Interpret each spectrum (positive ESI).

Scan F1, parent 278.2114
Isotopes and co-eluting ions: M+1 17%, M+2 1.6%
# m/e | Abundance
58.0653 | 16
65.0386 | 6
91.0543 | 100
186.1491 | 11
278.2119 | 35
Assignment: Likely formula C17H28NO2 ([M]+, ion C17H28NO2+). Likely class: Benzene and substituted derivatives. Estimated probability 0.91. RT 307 s. Energy setting: 60.
Possible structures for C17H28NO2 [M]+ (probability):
- C[N+](C)(CCCCCCCC(=O)O)Cc1ccccc1 (in silico): 0.24
- something else: 0.76
Fragment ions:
- 58.0653 C3H8N+
- 65.0386 C5H5+
- 91.0543 C7H7+
- 186.1491 C10H20NO2+ (C7H8 lost)
- 278.2119 C17H28NO2+ (precursor)

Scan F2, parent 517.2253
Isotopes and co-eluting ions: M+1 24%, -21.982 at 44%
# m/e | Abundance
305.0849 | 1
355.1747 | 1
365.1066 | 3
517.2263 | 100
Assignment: Likely formula C22H38O12 ([M+Na]+, ion C22H38NaO12+). Estimated probability 0.99. RT 311 s. Energy setting: 60.
Fragment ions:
- 305.0849 C10H18NaO9+
- 355.1747 C18H27O7+
- 365.1066 C12H22NaO11+
- 517.2263 C22H38NaO12+ (precursor)

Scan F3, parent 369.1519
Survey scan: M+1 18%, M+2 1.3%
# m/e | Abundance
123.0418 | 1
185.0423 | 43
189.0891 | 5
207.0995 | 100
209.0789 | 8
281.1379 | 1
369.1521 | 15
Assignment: Likely formula C16H26O8 ([M+Na]+, ion C16H26NaO8+). Estimated probability 1.00. RT 312 s. Energy setting: 60.
Fragment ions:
- 185.0423 C6H10NaO5+
- 189.0891 C10H14NaO2+
- 207.0995 C10H16NaO3+
- 209.0789 C9H14NaO4+
- 369.1521 C16H26NaO8+ (precursor)

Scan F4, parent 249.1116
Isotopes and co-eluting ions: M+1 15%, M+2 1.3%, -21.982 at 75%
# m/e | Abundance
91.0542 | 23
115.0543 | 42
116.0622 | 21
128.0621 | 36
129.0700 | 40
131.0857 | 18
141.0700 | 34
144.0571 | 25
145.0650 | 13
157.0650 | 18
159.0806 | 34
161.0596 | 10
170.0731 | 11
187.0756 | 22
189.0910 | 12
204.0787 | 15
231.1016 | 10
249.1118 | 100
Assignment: The ion is C14H17O4+. Estimated probability 1.00. RT 314 s. Energy setting: 60.
Fragment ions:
- 91.0542 C7H7+
- 115.0543 C9H7+
- 116.0622 C9H8+•
- 128.0621 C10H8+•
- 129.0700 C10H9+
- 131.0857 C10H11+
- 141.0700 C11H9+
- 144.0571 C10H8O+•
- 145.0650 C10H9O+
- 157.0650 C11H9O+ (C3H8O3 lost)
- 159.0806 C11H11O+ (C3H6O3 lost)
- 161.0596 C10H9O2+ (C4H8O2 lost)
- 170.0731 C12H10O+•
- 187.0756 C12H11O2+ (C2H6O2 lost)
- 189.0910 C12H13O2+ (C2H4O2 lost)
- 204.0787 C12H12O3+•
- 231.1016 C14H15O3+ (H2O lost)
- 249.1118 C14H17O4+ (precursor)

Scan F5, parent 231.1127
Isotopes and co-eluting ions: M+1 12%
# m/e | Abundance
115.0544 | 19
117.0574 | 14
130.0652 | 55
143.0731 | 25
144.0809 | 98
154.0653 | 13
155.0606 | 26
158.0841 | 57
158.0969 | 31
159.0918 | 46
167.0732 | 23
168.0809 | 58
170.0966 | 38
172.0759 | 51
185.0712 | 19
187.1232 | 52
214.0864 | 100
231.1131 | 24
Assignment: Likely formula C13H14N2O2 ([M+H]+, ion C13H15N2O2+). Estimated probability 0.83. RT 320 s. Energy setting: 60.
Fragment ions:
- 115.0544 C9H7+
- 117.0574 C8H7N+•
- 130.0652 C9H8N+
- 143.0731 C10H9N+•
- 144.0809 C10H10N+ (C3H5NO2 lost)
- 154.0653 C11H8N+ (C2H7NO2 lost)
- 155.0606 C10H7N2+ (C3H8O2 lost)
- 158.0841 C10H10N2+•
- 158.0969 C11H12N+ (C2H3NO2 lost)
- 159.0918 C10H11N2+ (C3H4O2 lost)
- 167.0732 C12H9N+•
- 168.0809 C12H10N+ (CH5NO2 lost)
- 170.0966 C12H12N+ (CH3NO2 lost)
- 172.0759 C11H10NO+ (C2H5NO lost)
- 185.0712 C11H9N2O+ (C2H6O lost)
- 187.1232 C12H15N2+ (CO2 lost)
- 214.0864 C13H12NO2+ (NH3 lost)
- 231.1131 C13H15N2O2+ (precursor)

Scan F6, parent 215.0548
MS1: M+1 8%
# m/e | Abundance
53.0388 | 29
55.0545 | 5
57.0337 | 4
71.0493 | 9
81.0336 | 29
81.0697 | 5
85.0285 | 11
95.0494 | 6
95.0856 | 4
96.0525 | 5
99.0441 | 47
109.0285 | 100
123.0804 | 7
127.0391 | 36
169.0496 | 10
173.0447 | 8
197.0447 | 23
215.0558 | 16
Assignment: Likely formula C9H10O6 ([M+H]+, ion C9H11O6+). Estimated probability 0.71. RT 320 s. Energy setting: 60.
Fragment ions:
- 53.0388 C4H5+
- 55.0545 C4H7+
- 57.0337 C3H5O+
- 71.0493 C4H7O+
- 81.0336 C5H5O+
- 81.0697 C6H9+
- 85.0285 C4H5O2+
- 95.0494 C6H7O+
- 99.0441 C5H7O2+
- 109.0285 C6H5O2+
- 127.0391 C6H7O3+ (C3H4O3 lost)
- 169.0496 C8H9O4+ (CH2O2 lost)
- 173.0447 C7H9O5+ (C2H2O lost)
- 197.0447 C9H9O5+ (H2O lost)
- 215.0558 C9H11O6+ (precursor)

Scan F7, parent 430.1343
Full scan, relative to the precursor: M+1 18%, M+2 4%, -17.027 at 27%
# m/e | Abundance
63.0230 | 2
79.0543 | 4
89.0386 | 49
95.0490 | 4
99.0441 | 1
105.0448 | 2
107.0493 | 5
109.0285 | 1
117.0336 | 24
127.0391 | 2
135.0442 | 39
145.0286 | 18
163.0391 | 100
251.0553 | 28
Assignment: Likely formula C18H20O11 ([M+NH4]+, ion C18H24NO11+). Estimated probability 0.99. RT 320 s. Energy setting: 60.
Fragment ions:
- 79.0543 C6H7+
- 89.0386 C7H5+
- 107.0493 C7H7O+
- 117.0336 C8H5O+
- 135.0442 C8H7O2+
- 145.0286 C9H5O2+
- 163.0391 C9H7O3+
- 251.0553 C12H11O6+

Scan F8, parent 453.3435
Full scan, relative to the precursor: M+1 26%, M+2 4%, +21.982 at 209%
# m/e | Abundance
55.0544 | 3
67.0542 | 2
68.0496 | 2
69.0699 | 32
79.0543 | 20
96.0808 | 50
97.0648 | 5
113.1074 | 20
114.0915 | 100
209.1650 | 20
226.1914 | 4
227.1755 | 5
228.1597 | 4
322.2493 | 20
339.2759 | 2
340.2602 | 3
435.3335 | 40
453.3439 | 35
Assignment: The ion is C24H45N4O4+. Likely class: Lactams. Estimated probability 0.99. RT 321 s. Energy setting: 60.
Fragment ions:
- 69.0699 C5H9+
- 79.0543 C6H7+
- 96.0808 C6H10N+
- 97.0648 C6H9O+
- 113.1074 C6H13N2+
- 114.0915 C6H12NO+
- 209.1650 C12H21N2O+
- 226.1914 C12H24N3O+
- 227.1755 C12H23N2O2+
- 228.1597 C12H22NO3+
- 322.2493 C18H32N3O2+
- 435.3335 C24H43N4O3+ (H2O lost)
- 453.3439 C24H45N4O4+ (precursor)

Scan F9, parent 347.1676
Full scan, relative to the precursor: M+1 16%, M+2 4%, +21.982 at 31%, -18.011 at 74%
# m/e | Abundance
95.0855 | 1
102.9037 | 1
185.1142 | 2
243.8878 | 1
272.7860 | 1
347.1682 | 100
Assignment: The ion is C14H28NaO8+. Estimated probability 0.95. RT 324 s. Energy setting: 60.
Fragment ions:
- 95.0855 C7H11+
- 185.1142 C8H18NaO3+
- 347.1682 C14H28NaO8+ (precursor)

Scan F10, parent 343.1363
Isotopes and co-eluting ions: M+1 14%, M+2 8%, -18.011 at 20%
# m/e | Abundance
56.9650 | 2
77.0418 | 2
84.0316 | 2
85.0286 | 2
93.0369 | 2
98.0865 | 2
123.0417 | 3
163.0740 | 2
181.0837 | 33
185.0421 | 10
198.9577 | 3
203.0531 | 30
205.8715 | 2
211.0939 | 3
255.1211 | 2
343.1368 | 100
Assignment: Likely formula C14H24O8 ([M+Na]+, ion C14H24NaO8+). Estimated probability 0.97. RT 325 s. Energy setting: 60.
Fragment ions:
- 85.0286 C4H5O2+
- 123.0417 C5H8NaO2+
- 163.0740 C8H12NaO2+
- 181.0837 C8H14NaO3+
- 185.0421 C6H10NaO5+
- 203.0531 C6H12NaO6+
- 211.0939 C9H16NaO4+
- 255.1211 C11H20NaO5+ (C3H4O3 lost)
- 343.1368 C14H24NaO8+ (precursor)

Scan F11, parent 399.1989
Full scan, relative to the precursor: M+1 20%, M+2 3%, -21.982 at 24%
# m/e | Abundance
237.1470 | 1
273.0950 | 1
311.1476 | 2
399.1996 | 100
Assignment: Likely formula C18H32O8 ([M+Na]+, ion C18H32NaO8+). Estimated probability 0.96. RT 326 s. Energy setting: 60.
Fragment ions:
- 237.1470 C12H22NaO3+
- 273.0950 C10H18NaO7+
- 311.1476 C14H24NaO6+ (C4H8O2 lost)
- 399.1996 C18H32NaO8+ (precursor)

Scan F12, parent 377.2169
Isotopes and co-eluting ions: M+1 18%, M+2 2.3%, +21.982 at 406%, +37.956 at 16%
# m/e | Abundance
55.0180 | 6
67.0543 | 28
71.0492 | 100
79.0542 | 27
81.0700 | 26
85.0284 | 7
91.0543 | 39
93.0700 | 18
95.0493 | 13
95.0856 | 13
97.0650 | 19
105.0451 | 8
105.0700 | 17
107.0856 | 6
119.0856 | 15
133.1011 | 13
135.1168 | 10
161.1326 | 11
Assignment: Likely formula C18H32O8 ([M+H]+, ion C18H33O8+). Estimated probability 0.95. RT 328 s. Energy setting: 60.
Fragment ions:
- 55.0180 C3H3O+
- 67.0543 C5H7+
- 71.0492 C4H7O+
- 79.0542 C6H7+
- 81.0700 C6H9+
- 85.0284 C4H5O2+
- 91.0543 C7H7+
- 93.0700 C7H9+
- 95.0493 C6H7O+
- 95.0856 C7H11+
- 97.0650 C6H9O+
- 105.0700 C8H9+
- 107.0856 C8H11+
- 119.0856 C9H11+
- 133.1011 C10H13+
- 135.1168 C10H15+
- 161.1326 C12H17+

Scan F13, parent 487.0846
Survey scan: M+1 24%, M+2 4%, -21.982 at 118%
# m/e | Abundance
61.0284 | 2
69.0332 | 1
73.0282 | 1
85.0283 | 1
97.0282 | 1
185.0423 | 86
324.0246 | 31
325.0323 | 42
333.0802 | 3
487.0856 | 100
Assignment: The ion is C21H20NaO12+. Likely class: Flavonoids. Estimated probability 1.00. RT 329 s. Energy setting: 60.
Fragment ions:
- 185.0423 C6H10NaO5+
- 324.0246 C15H9NaO7+•
- 325.0323 C15H10NaO7+
- 487.0856 C21H20NaO12+ (precursor)

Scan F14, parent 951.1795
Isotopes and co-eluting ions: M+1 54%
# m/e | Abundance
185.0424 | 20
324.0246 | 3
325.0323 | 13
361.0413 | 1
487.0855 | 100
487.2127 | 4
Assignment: The ion is C42H40NaO24+. Likely class: Flavonoids. Estimated probability 0.98. RT 331 s. Energy setting: 60.
Fragment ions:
- 185.0424 C6H10NaO5+
- 325.0323 C15H10NaO7+
- 487.0855 C21H20NaO12+

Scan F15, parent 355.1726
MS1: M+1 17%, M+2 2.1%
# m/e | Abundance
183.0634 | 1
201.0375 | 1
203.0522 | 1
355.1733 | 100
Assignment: The ion is C16H28NaO7+. Estimated probability 0.97. RT 334 s. Energy setting: 60.
Fragment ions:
- 183.0634 C7H12NaO4+
- 201.0375 C6H10NaO6+
- 203.0522 C6H12NaO6+
- 355.1733 C16H28NaO7+ (precursor)

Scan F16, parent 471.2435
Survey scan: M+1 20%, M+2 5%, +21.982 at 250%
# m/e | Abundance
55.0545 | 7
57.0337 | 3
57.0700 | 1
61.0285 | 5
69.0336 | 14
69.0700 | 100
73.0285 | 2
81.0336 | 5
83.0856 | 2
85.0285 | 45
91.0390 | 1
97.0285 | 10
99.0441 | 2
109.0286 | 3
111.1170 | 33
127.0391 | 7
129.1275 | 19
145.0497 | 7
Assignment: [M+H]+ of C20H38O12; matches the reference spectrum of CC(C)CCC(O)CCOC1OC(CO)C(O)C(O)C1OC1OC(CO)C(O)C(O)C1O. Isomers are not excluded. Compound class: Fatty Acyls. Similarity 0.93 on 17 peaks. RT 341 s. Energy setting: 60.
Fragment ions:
- 55.0545 C4H7+
- 57.0337 C3H5O+
- 57.0700 C4H9+
- 61.0285 C2H5O2+
- 69.0336 C4H5O+
- 69.0700 C5H9+
- 73.0285 C3H5O2+
- 81.0336 C5H5O+
- 83.0856 C6H11+
- 85.0285 C4H5O2+
- 91.0390 C3H7O3+
- 97.0285 C5H5O2+
- 99.0441 C5H7O2+
- 109.0286 C6H5O2+
- 111.1170 C8H15+
- 127.0391 C6H7O3+
- 129.1275 C8H17O+

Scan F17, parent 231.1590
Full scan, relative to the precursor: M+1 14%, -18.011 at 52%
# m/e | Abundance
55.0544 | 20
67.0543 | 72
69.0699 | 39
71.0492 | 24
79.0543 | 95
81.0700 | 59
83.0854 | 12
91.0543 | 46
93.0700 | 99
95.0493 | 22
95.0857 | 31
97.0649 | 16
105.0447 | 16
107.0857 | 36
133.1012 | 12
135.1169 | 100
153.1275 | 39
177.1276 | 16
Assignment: Likely formula C12H22O4 ([M+H]+, ion C12H23O4+). Estimated probability 0.90. RT 344 s. Energy setting: 60.
Fragment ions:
- 55.0544 C4H7+
- 67.0543 C5H7+
- 69.0699 C5H9+
- 71.0492 C4H7O+
- 79.0543 C6H7+
- 81.0700 C6H9+
- 83.0854 C6H11+
- 91.0543 C7H7+
- 93.0700 C7H9+
- 95.0493 C6H7O+
- 95.0857 C7H11+
- 97.0649 C6H9O+
- 107.0857 C8H11+
- 133.1012 C10H13+ (C2H10O4 lost)
- 135.1169 C10H15+ (C2H8O4 lost)
- 153.1275 C10H17O+ (C2H6O3 lost)
- 177.1276 C12H17O+ (3 H2O lost)

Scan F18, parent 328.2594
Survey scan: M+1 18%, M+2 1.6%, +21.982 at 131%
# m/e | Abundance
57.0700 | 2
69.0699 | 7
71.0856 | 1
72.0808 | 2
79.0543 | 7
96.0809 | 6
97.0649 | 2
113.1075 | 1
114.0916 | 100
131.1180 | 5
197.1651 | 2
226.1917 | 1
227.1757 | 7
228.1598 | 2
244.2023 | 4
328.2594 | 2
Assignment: Likely formula C17H33N3O3 ([M+H]+, ion C17H34N3O3+). Likely class: Fatty Acyls. Estimated probability 0.92. RT 346 s. Energy setting: 60.
Possible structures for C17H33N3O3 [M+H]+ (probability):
- CCCCC(=O)NCCCCCC(=O)NCCCCCC(N)=O (in silico): 0.15
- something else: 0.85
Fragment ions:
- 69.0699 C5H9+
- 79.0543 C6H7+
- 96.0809 C6H10N+
- 114.0916 C6H12NO+
- 131.1180 C6H15N2O+
- 227.1757 C12H23N2O2+
- 244.2023 C12H26N3O2+ (C5H8O lost)
- 328.2594 C17H34N3O3+ (precursor)

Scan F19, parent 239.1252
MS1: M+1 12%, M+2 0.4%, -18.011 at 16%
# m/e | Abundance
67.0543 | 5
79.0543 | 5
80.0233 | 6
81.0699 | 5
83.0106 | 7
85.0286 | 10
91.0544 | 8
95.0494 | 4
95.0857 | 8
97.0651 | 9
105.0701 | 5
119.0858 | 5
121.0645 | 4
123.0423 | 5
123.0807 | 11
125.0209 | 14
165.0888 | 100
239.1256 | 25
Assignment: The ion is C11H20NaO4+. Another ion of the same compound would help confirm this. Estimated probability 0.97. RT 346 s. Energy setting: 60.
Fragment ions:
- 67.0543 C5H7+
- 79.0543 C6H7+
- 81.0699 C6H9+
- 83.0106 C2H4NaO2+
- 85.0286 C4H5O2+
- 91.0544 C7H7+
- 95.0494 C6H7O+
- 95.0857 C7H11+
- 97.0651 C6H9O+
- 105.0701 C8H9+
- 119.0858 C9H11+
- 121.0645 C8H9O+
- 123.0423 C5H8NaO2+
- 123.0807 C8H11O+
- 125.0209 C4H6NaO3+
- 165.0888 C8H14NaO2+ (C3H6O2 lost)
- 239.1256 C11H20NaO4+ (precursor)

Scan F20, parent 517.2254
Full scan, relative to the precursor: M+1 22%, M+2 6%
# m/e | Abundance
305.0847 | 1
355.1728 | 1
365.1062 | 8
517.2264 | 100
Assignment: Likely formula C22H38O12 ([M+Na]+, ion C22H38NaO12+). Estimated probability 0.99. RT 348 s. Energy setting: 60.
Fragment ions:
- 305.0847 C10H18NaO9+
- 355.1728 C16H28NaO7+
- 365.1062 C12H22NaO11+
- 517.2264 C22H38NaO12+ (precursor)

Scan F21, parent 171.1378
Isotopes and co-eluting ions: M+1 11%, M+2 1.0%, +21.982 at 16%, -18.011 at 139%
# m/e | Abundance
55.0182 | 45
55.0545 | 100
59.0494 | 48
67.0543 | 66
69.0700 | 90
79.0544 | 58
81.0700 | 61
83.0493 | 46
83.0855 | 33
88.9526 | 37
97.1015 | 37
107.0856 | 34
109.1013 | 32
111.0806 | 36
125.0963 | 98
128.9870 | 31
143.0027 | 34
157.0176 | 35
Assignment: Likely formula C10H18O2 ([M+H]+, ion C10H19O2+). Estimated probability 0.97. RT 350 s. Energy setting: 60.
Fragment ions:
- 55.0182 C3H3O+
- 55.0545 C4H7+
- 59.0494 C3H7O+
- 67.0543 C5H7+
- 69.0700 C5H9+
- 79.0544 C6H7+ (C4H12O2 lost)
- 81.0700 C6H9+ (C4H10O2 lost)
- 83.0493 C5H7O+ (C5H12O lost)
- 83.0855 C6H11+ (C4H8O2 lost)
- 97.1015 C7H13+ (C3H6O2 lost)
- 107.0856 C8H11+ (C2H8O2 lost)
- 109.1013 C8H13+ (C2H6O2 lost)
- 111.0806 C7H11O+ (C3H8O lost)
- 125.0963 C8H13O+ (C2H6O lost)

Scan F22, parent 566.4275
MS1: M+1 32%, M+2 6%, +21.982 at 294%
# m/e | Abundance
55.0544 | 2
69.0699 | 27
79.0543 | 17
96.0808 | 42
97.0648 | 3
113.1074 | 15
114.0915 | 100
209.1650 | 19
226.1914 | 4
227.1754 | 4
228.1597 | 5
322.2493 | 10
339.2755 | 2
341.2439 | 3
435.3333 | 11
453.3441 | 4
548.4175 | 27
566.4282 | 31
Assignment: Best ion formula, uncertain: C30H56N5O5+. Likely class: Lactams. Estimated probability 0.59. RT 353 s. Energy setting: 60.
Fragment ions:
- 69.0699 C5H9+
- 79.0543 C6H7+
- 96.0808 C6H10N+
- 113.1074 C6H13N2+
- 114.0915 C6H12NO+
- 209.1650 C12H21N2O+
- 228.1597 C12H22NO3+
- 322.2493 C18H32N3O2+
- 435.3333 C24H43N4O3+
- 548.4175 C30H54N5O4+ (H2O lost)
- 566.4282 C30H56N5O5+ (precursor)

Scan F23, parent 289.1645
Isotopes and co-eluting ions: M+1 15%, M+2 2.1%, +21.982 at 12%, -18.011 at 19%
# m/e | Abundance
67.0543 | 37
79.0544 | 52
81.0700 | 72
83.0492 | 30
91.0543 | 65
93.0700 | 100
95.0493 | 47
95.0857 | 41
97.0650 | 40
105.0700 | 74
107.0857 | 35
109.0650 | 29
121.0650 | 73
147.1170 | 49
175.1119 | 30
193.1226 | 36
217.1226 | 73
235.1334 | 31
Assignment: Likely formula C14H24O6 ([M+H]+, ion C14H25O6+). Estimated probability 0.95. RT 357 s. Energy setting: 60.
Possible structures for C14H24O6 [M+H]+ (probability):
- 3,10-dihydroxy-4,9-dimethyldodec-6-enedioic acid, CC(CC=CCC(C)C(O)CC(=O)O)C(O)CC(=O)O: 0.30
- something else: 0.70
Fragment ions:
- 67.0543 C5H7+
- 79.0544 C6H7+
- 81.0700 C6H9+
- 83.0492 C5H7O+
- 91.0543 C7H7+
- 93.0700 C7H9+
- 95.0493 C6H7O+
- 95.0857 C7H11+
- 97.0650 C6H9O+
- 105.0700 C8H9+
- 107.0857 C8H11+
- 109.0650 C7H9O+
- 121.0650 C8H9O+
- 147.1170 C11H15+
- 175.1119 C12H15O+
- 193.1226 C12H17O2+ (C2H8O4 lost)
- 217.1226 C14H17O2+ (H8O4 lost)
- 235.1334 C14H19O3+ (3 H2O lost)

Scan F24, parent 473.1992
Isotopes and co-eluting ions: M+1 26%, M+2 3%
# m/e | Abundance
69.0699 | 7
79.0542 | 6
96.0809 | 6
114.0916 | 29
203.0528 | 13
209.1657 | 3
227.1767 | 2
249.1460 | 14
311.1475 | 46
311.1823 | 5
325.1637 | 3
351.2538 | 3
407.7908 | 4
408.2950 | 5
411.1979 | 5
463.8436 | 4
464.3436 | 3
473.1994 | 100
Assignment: Likely formula C20H34O11 ([M+Na]+, ion C20H34NaO11+). Estimated probability 0.98. RT 358 s. Energy setting: 60.
Possible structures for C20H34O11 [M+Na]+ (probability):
- CC(CC=CCC(C)C(CC(=O)O)OC1OC(CO)C(O)C(O)C1O)C(O)CC(=O)O: 0.11
- something else: 0.89
Fragment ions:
- 69.0699 C5H9+
- 79.0542 C6H7+
- 203.0528 C6H12NaO6+
- 249.1460 C13H22NaO3+
- 311.1475 C14H24NaO6+
- 311.1823 C15H28NaO5+
- 473.1994 C20H34NaO11+ (precursor)

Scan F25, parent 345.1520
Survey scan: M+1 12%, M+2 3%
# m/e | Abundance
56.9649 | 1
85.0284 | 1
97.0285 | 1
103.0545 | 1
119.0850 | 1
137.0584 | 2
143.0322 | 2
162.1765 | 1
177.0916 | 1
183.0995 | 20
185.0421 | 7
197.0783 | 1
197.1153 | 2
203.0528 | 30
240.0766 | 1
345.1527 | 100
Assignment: Likely formula C14H26O8 ([M+Na]+, ion C14H26NaO8+). Likely class: Fatty Acyls. Estimated probability 0.97. RT 364 s. Energy setting: 60.
Possible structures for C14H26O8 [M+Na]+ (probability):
- CCCCCC(CC(=O)O)OC1OC(CO)C(O)C(O)C1O: 0.14
- something else: 0.86
Fragment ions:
- 103.0545 C8H7+
- 137.0584 C6H10NaO2+
- 143.0322 C4H8NaO4+
- 183.0995 C8H16NaO3+
- 185.0421 C6H10NaO5+
- 197.0783 C8H14NaO4+
- 197.1153 C9H18NaO3+
- 203.0528 C6H12NaO6+
- 345.1527 C14H26NaO8+ (precursor)

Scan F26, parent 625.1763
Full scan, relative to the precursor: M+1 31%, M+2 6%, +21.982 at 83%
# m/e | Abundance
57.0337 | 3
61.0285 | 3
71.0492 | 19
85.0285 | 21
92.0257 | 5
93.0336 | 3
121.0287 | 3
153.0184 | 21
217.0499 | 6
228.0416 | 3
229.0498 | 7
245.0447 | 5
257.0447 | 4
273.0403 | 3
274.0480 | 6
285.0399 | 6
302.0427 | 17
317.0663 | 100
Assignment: The ion is C28H33O16+. Likely class: Flavonoids. Estimated probability 1.00. RT 364 s. Energy setting: 60.
Fragment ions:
- 71.0492 C4H7O+
- 85.0285 C4H5O2+
- 153.0184 C7H5O4+
- 217.0499 C12H9O4+
- 229.0498 C13H9O4+
- 245.0447 C13H9O5+
- 285.0399 C15H9O6+
- 302.0427 C15H10O7+•
- 317.0663 C16H13O7+

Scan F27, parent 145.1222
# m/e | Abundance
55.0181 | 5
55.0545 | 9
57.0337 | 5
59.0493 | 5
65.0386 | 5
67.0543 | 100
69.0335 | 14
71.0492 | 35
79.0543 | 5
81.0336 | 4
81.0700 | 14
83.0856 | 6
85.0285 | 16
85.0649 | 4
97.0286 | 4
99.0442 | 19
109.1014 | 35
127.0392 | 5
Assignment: Likely formula C8H16O2 ([M+H]+, ion C8H17O2+). Estimated probability 0.90. RT 366 s. Energy setting: 60.
Fragment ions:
- 55.0181 C3H3O+ (C5H14O lost)
- 55.0545 C4H7+ (C4H10O2 lost)
- 57.0337 C3H5O+ (C5H12O lost)
- 59.0493 C3H7O+ (C5H10O lost)
- 65.0386 C5H5+ (C3H12O2 lost)
- 67.0543 C5H7+ (C3H10O2 lost)
- 69.0335 C4H5O+ (C4H12O lost)
- 71.0492 C4H7O+ (C4H10O lost)
- 79.0543 C6H7+ (C2H10O2 lost)
- 81.0700 C6H9+ (C2H8O2 lost)
- 83.0856 C6H11+ (C2H6O2 lost)
- 109.1014 C8H13+ (2 H2O lost)

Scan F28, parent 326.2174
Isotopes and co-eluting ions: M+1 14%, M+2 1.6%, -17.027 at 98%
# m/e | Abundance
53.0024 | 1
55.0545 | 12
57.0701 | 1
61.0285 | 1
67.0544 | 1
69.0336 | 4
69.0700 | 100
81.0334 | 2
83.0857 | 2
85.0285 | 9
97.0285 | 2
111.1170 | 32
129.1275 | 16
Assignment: The ion is C14H32NO7+. Likely class: Fatty Acyls. Estimated probability 1.00. RT 366 s. Energy setting: 60.
Fragment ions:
- 55.0545 C4H7+
- 69.0700 C5H9+
- 85.0285 C4H5O2+
- 111.1170 C8H15+
- 129.1275 C8H17O+

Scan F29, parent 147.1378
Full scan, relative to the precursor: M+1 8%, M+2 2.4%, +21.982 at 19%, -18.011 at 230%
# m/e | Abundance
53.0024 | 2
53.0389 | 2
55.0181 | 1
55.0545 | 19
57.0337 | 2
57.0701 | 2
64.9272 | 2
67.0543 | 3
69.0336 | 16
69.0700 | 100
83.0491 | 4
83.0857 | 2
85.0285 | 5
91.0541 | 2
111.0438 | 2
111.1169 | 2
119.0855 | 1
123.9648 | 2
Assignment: Likely formula C8H18O2 ([M+H]+, ion C8H19O2+). Estimated probability 0.99. RT 367 s. Energy setting: 60.
Possible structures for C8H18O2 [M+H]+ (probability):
- 1,8-Octanediol, OCCCCCCCCO: 0.14
- Etohexadiol, CCCC(O)C(CC)CO: 0.05
- octane-1,7-diol, CC(O)CCCCCCO: 0.04
- something else: 0.77
Fragment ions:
- 55.0545 C4H7+ (C4H12O2 lost)
- 69.0700 C5H9+ (C3H10O2 lost)

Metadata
Species: Cormus domestica
Mass spectrometer: Thermo Q Exactive Orbitrap
Run details: time: T2 (ripening stage 2); material: fruit; method: positive mode, data-dependent top5 MS2; extract: ethanol:water 4:1; chromatography: Reversed phase; ACQUITY UPLC BEH C18 (100 x 2.1mm,1.7um)
Project: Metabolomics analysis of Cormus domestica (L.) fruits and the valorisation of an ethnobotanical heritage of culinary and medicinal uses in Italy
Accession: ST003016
